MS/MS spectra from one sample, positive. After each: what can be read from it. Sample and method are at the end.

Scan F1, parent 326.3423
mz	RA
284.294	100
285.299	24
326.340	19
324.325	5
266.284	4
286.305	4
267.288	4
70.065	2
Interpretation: C21H44NO+; most likely C21H43NO as [M+H]+. No structure assigned. Likely class: Fatty Acyls. Elutes at 9.9 min.
Candidates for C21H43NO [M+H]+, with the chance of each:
N-propan-2-yloctadecanamide, CCCCCCCCCCCCCCCCCC(=O)NC(C)C, p=0.33
16-methyl-N-propan-2-ylheptadecanamide, CC(C)CCCCCCCCCCCCCCC(=O)NC(C)C, p=0.03
something else, p=0.64

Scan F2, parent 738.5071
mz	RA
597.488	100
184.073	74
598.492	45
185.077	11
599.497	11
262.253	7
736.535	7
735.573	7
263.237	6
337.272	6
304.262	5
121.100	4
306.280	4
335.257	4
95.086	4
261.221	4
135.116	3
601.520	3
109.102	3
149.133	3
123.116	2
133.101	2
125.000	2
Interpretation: The ion is C41H73NO8P+. Likely class: Glycerophospholipids. Elutes at 10.2 min.

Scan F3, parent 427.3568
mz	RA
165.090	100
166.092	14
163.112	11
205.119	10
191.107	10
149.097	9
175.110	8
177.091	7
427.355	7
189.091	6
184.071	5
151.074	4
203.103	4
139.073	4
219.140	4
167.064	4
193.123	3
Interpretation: The ion is C29H47O2+. Likely class: Prenol lipids. Elutes at 10.3 min.
Candidates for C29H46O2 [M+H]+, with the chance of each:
CC(C)=CCCC(C)=CCCC(C)CCCC1(C)CCc2c(C)c(O)c(C)c(C)c2O1, p=0.48
something else, p=0.52

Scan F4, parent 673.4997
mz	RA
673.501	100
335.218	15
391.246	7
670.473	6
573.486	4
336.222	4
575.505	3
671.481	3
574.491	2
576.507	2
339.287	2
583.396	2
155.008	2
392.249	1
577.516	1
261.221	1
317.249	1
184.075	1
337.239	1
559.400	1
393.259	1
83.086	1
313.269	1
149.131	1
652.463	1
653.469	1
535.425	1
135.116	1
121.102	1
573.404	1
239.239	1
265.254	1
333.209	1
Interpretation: Unknown. Elutes at 10.4 min.

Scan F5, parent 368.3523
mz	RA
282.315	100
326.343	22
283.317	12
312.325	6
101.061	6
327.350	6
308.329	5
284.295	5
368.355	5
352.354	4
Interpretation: The ion is C23H46NO2+. Elutes at 10.5 min.

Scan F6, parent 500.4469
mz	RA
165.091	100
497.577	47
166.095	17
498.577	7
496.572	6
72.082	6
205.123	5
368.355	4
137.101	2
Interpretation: Unknown. Elutes at 10.6 min.

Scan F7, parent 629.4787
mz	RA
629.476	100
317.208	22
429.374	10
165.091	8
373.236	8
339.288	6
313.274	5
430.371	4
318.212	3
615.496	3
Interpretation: Best ion formula, uncertain: C37H66NaO6+. Elutes at 10.9 min.

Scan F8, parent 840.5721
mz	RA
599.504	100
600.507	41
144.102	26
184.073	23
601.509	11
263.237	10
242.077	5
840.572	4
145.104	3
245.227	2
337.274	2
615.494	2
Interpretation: Unassigned. Elutes at 11.0 min.

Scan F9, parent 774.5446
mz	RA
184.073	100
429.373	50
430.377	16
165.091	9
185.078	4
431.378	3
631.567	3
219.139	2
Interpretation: The ion is C45H77NO7P+. Elutes at 11.0 min.

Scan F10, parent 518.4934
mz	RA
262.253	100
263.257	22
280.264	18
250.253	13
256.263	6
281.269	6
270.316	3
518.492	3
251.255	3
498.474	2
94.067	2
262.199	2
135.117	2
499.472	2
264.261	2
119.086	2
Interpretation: C34H64NO2+; most likely C34H65NO3 as [M+H-H2O]+. No structure assigned. Elutes at 11.0 min.

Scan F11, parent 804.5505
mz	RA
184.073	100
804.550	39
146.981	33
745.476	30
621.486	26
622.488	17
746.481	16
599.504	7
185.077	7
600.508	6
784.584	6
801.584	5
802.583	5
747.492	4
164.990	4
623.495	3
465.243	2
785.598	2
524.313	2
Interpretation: The ion is C44H80NNaO8P+. Likely class: Glycerophospholipids. Elutes at 11.2 min.

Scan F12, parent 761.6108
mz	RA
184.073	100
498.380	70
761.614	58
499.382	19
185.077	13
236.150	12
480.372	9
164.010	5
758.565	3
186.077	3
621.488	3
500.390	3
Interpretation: No annotation. Elutes at 12.4 min.

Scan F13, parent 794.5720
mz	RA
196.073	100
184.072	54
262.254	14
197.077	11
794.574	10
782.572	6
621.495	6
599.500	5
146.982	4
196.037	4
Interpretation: Best ion formula, uncertain: C45H81NO8P+. Elutes at 12.4 min.

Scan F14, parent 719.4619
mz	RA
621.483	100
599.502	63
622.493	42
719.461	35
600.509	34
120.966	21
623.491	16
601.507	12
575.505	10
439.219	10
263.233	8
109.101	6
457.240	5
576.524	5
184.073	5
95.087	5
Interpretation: C39H69NaO8P+; most likely C39H69O8P as [M+Na]+. No structure assigned. Likely class: Glycerophospholipids. Elutes at 13.0 min.

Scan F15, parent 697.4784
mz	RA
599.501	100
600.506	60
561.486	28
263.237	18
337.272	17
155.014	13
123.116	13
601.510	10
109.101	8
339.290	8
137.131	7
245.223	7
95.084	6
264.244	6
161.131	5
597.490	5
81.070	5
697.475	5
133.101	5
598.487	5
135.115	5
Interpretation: C39H70O8P+; most likely C39H69O8P as [M+H]+. No structure assigned. Likely class: Glycerophospholipids. Elutes at 13.1 min.

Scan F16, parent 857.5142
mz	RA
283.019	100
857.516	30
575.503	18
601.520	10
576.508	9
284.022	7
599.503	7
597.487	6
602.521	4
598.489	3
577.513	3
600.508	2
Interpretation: C43H79NaO13P+; most likely C43H79O13P as [M+Na]+. No structure assigned. Likely class: Glycerophospholipids. Elutes at 13.2 min.

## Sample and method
Source given for the study: food metagenome
Acquired on: maXis
Preparation in this study: Standard ethanol extraction; C18 reversed-phase UHPLC; Bruker maXis Impact QTOF, positive polarity LC-MS/MS.
Method: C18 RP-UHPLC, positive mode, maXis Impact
Extract: ethanol
Project: GFOP - Food - Plate11 grain nut
Accession: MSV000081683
